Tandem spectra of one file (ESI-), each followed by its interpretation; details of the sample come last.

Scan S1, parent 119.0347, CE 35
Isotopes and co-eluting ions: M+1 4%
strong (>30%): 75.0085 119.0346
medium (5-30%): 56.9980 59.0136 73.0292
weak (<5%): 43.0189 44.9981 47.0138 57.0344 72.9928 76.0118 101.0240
Peaks explained: 75.0085 C2H3O3-, 59.0136 C2H3O2-. Composition C4H7O4-; not identified further. Estimated probability 1.00. It comes off at 65 s.

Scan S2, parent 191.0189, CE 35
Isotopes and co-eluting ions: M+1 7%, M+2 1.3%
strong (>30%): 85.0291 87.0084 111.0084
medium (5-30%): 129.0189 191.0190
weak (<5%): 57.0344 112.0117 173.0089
Peaks explained: 111.0084 C5H3O3-, 87.0084 C3H3O3-. Putatively Citric acid (C6H8O7, [M-H]-): O=C(O)CC(O)(CC(=O)O)C(=O)O. Compound class: Organic acids and derivatives / Carboxylic acids and derivatives. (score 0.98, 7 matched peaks). It comes off at 66 s.

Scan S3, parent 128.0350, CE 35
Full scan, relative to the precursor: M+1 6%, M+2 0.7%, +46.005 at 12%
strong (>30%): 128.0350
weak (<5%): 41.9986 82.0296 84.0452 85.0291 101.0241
Peaks explained: 85.0291 C4H5O2-, 84.0452 C4H6NO-. Composition C5H6NO3-; not identified further. May be an in-source fragment. Estimated probability 1.00. It comes off at 66 s.

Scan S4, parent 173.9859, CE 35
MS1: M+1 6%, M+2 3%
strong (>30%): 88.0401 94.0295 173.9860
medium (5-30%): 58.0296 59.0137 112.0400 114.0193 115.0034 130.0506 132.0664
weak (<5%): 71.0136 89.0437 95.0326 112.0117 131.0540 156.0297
Fragment formulas: 115.0034 C4H3O4-, 114.0193 C4H4NO3-, 94.0295 C5H4NO-, 59.0137 C2H3O2-, 58.0296 C2H4NO-. Likely formula C5H5NO4S ([M-H]-, ion C5H4NO4S-). Estimated probability 0.99. It comes off at 66 s.

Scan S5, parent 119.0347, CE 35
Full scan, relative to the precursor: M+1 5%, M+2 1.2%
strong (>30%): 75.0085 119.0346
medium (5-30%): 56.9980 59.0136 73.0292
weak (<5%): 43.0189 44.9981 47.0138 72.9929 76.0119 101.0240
Peaks explained: 75.0085 C2H3O3-, 59.0136 C2H3O2-. Composition C4H7O4-; not identified further. Class: Organooxygen compounds. Estimated probability 1.00. It comes off at 66 s.

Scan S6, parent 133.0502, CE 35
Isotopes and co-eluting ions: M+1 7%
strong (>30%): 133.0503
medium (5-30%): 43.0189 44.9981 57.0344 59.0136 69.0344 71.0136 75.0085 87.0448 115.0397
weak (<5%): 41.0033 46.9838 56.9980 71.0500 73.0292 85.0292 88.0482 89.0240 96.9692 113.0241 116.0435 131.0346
Main product ions: 87.0448 C4H7O2-, 59.0136 C2H3O2-, 57.0344 C3H5O-, 43.0189 C2H3O-. Level 3: related to the [M-H]- ion of Mevalonate, CC(O)(CCO)CC(=O)O, with -CH2 (-14.0157 Da). Ion C5H9O4-, neutral C5H10O4. Likely change: one CH2 fewer (demethylated form or lower homolog). The scaffold is a hypothesis. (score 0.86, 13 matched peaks). It comes off at 66 s.

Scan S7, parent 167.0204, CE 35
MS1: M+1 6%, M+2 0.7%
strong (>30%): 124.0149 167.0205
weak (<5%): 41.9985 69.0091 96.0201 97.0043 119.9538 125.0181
Fragments: 124.0149 C4H2N3O2-, 96.0201 C3H2N3O-, 69.0091 C2HN2O-, 41.9985 CNO-. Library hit: Uric acid; C5H4N4O3; [M-H]-; Oc1nc(O)c2nc(O)[nH]c2n1. (Organoheterocyclic compounds > Imidazopyrimidines). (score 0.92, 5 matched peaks). It comes off at 67 s.

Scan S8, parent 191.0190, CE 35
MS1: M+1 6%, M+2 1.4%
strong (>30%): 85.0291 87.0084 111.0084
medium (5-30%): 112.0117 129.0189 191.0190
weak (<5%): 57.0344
Fragments: 111.0084 C5H3O3-, 87.0084 C3H3O3-. Citric acid, C6H8O7, [M-H]-, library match (level 2). SMILES O=C(O)CC(O)(CC(=O)O)C(=O)O. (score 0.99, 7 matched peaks). It comes off at 67 s.

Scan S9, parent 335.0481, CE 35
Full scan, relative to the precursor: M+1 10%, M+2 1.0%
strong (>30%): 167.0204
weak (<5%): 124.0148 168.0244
Composition C10H7N8O6-; not identified further. Estimated probability 0.97. It comes off at 67 s.

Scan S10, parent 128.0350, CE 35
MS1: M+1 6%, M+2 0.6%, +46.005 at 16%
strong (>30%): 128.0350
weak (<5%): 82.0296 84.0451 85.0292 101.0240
Fragments: 101.0240 C4H5O3-, 85.0292 C4H5O2-, 84.0451 C4H6NO-. Composition C5H6NO3-; not identified further. May be an in-source fragment. Estimated probability 1.00. It comes off at 67 s.

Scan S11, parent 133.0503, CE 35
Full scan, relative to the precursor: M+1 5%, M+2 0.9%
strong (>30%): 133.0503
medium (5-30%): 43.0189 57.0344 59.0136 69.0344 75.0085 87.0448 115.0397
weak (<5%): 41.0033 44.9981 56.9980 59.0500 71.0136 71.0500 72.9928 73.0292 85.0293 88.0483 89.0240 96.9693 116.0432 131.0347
Assigned ions: 87.0448 C4H7O2-, 59.0136 C2H3O2-, 43.0189 C2H3O-. Level 3: related to the [M-H]- ion of Mevalonate, CC(O)(CCO)CC(=O)O, with -CH2 (-14.0157 Da). Ion C5H9O4-, neutral C5H10O4. Most simply one CH2 fewer (demethylated form or lower homolog), position undetermined. The scaffold is a hypothesis. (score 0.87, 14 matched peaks). It comes off at 67 s.

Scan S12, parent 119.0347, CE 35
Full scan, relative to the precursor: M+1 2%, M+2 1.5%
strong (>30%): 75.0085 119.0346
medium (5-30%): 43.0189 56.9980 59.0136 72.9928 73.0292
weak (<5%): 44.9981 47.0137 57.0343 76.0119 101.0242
Peaks explained: 75.0085 C2H3O3-, 73.0292 C3H5O2-, 72.9928 C2HO3-, 59.0136 C2H3O2-, 56.9980 C2HO2-, 43.0189 C2H3O-. Composition C4H7O4-; not identified further. Class: Organooxygen compounds. Estimated probability 1.00. It comes off at 67 s.

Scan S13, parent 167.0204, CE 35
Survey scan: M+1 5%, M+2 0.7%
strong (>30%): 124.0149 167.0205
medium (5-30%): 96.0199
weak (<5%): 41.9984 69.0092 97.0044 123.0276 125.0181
Neutral formula C5H4N4O3 ([M-H]-); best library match Uric acid, SMILES Oc1nc(O)c2nc(O)[nH]c2n1. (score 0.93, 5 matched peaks). It comes off at 68 s.

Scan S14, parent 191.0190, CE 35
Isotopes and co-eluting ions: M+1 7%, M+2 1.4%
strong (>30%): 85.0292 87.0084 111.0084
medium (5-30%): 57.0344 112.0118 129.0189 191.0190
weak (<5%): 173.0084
Assigned ions: 129.0189 C5H5O4-, 111.0084 C5H3O3-, 87.0084 C3H3O3-, 85.0292 C4H5O2-. C6H8O7, seen as [M-H]-. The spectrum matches Citric acid, O=C(O)CC(O)(CC(=O)O)C(=O)O (MSI level 2). Belongs to Organic acids and derivatives > Carboxylic acids and derivatives. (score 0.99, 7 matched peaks). It comes off at 68 s.

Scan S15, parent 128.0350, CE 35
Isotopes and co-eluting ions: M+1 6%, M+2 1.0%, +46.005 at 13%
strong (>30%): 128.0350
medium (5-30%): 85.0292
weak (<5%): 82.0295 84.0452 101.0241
Main product ions: 101.0241 C4H5O3-, 85.0292 C4H5O2-, 84.0452 C4H6NO-. Composition C5H6NO3-; not identified further. May be an in-source fragment. Estimated probability 1.00. It comes off at 68 s.

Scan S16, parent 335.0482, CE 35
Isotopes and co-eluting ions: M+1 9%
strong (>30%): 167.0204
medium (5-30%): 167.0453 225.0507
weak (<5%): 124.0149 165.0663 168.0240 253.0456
Composition C10H7N8O6-; not identified further. Estimated probability 0.97. It comes off at 68 s.

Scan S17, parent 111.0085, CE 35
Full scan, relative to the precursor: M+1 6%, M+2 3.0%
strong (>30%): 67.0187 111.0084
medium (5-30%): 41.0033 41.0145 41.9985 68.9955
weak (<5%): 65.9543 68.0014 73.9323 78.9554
Fragment formulas: 67.0187 C4H3O-, 41.0033 C2HO-. Composition C5H3O3-; not identified further. May be an in-source fragment. Estimated probability 0.99. It comes off at 68 s.

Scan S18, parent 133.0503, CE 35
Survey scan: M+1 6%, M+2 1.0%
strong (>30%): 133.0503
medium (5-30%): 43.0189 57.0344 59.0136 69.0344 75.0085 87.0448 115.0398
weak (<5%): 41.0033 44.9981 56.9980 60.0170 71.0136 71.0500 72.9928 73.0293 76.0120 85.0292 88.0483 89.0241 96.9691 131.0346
Fragment formulas: 115.0398 C5H7O3-, 87.0448 C4H7O2-, 75.0085 C2H3O3-, 59.0136 C2H3O2-, 57.0344 C3H5O-, 43.0189 C2H3O-. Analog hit: Mevalonate | CC(O)(CCO)CC(=O)O | [M-H]- | delta -14.0157 | -CH2. That gives C5H10O4 ([M-H]-). Most simply one CH2 fewer (demethylated form or lower homolog), position undetermined. The formula is firmer than the structure. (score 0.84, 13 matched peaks). It comes off at 68 s.

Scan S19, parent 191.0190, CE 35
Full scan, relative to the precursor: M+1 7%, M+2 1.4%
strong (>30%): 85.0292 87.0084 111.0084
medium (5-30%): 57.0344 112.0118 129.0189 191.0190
Main product ions: 129.0189 C5H5O4-, 111.0084 C5H3O3-, 87.0084 C3H3O3-, 85.0292 C4H5O2-. Putatively Citric acid (C6H8O7, [M-H]-): O=C(O)CC(O)(CC(=O)O)C(=O)O. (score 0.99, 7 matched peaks). It comes off at 69 s.

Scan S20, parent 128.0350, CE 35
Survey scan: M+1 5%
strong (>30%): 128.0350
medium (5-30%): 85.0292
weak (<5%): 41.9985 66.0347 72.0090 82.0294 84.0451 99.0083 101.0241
Peaks explained: 101.0241 C4H5O3-, 85.0292 C4H5O2-. Composition C5H6NO3-; not identified further. May be an in-source fragment. Estimated probability 1.00. It comes off at 69 s.

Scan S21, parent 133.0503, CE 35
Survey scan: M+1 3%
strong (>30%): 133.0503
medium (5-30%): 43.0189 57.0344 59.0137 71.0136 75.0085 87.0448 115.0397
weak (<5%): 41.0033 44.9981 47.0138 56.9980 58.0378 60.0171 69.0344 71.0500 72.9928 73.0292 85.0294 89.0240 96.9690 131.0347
Peaks explained: 75.0085 C2H3O3-, 59.0137 C2H3O2-. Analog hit: Mevalonate | CC(O)(CCO)CC(=O)O | [M-H]- | delta -14.0157 | -CH2. Ion C5H9O4-, neutral C5H10O4. Likely change: one CH2 fewer (demethylated form or lower homolog). The scaffold is a hypothesis. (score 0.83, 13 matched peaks). It comes off at 69 s.

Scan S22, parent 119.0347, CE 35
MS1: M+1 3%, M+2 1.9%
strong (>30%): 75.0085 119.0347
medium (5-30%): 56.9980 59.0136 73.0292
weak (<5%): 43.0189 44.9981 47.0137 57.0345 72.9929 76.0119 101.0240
Fragment formulas: 75.0085 C2H3O3-, 73.0292 C3H5O2-, 72.9929 C2HO3-, 59.0136 C2H3O2-, 56.9980 C2HO2-, 43.0189 C2H3O-. Composition C4H7O4-; not identified further. Class: Organooxygen compounds. Estimated probability 1.00. It comes off at 69 s.

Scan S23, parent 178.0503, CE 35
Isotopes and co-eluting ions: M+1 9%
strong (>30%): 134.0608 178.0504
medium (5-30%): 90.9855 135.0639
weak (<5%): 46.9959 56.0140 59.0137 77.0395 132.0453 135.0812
Composition C9H8NO3-; not identified further. Estimated probability 1.00. It comes off at 69 s.

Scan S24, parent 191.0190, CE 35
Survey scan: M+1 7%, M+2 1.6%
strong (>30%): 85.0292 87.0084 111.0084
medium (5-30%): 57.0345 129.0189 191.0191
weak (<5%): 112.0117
Peaks explained: 111.0084 C5H3O3-, 87.0084 C3H3O3-, 85.0292 C4H5O2-. Neutral formula C6H8O7 ([M-H]-); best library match Citric acid, SMILES O=C(O)CC(O)(CC(=O)O)C(=O)O. (Carboxylic acids and derivatives). It comes off at 70 s.

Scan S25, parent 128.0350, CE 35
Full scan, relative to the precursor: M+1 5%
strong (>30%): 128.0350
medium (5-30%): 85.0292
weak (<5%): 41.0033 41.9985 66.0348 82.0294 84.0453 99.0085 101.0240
Fragment formulas: 101.0240 C4H5O3-, 85.0292 C4H5O2-. Composition C5H6NO3-; not identified further. May be an in-source fragment. Estimated probability 1.00. It comes off at 70 s.

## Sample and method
Acquired on: Thermo Orbitrap Exploris 480
Preparation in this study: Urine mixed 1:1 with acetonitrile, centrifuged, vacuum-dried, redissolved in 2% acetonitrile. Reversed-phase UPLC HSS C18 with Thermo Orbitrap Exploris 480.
Sample metadata: run type: pooled QC; sample source: Solvent Mixture; material: Urine; chromatography: Reversed phase; ACQUITY UPLC HSS C18 (100 x 2.1mm,1.8um)
Dataset: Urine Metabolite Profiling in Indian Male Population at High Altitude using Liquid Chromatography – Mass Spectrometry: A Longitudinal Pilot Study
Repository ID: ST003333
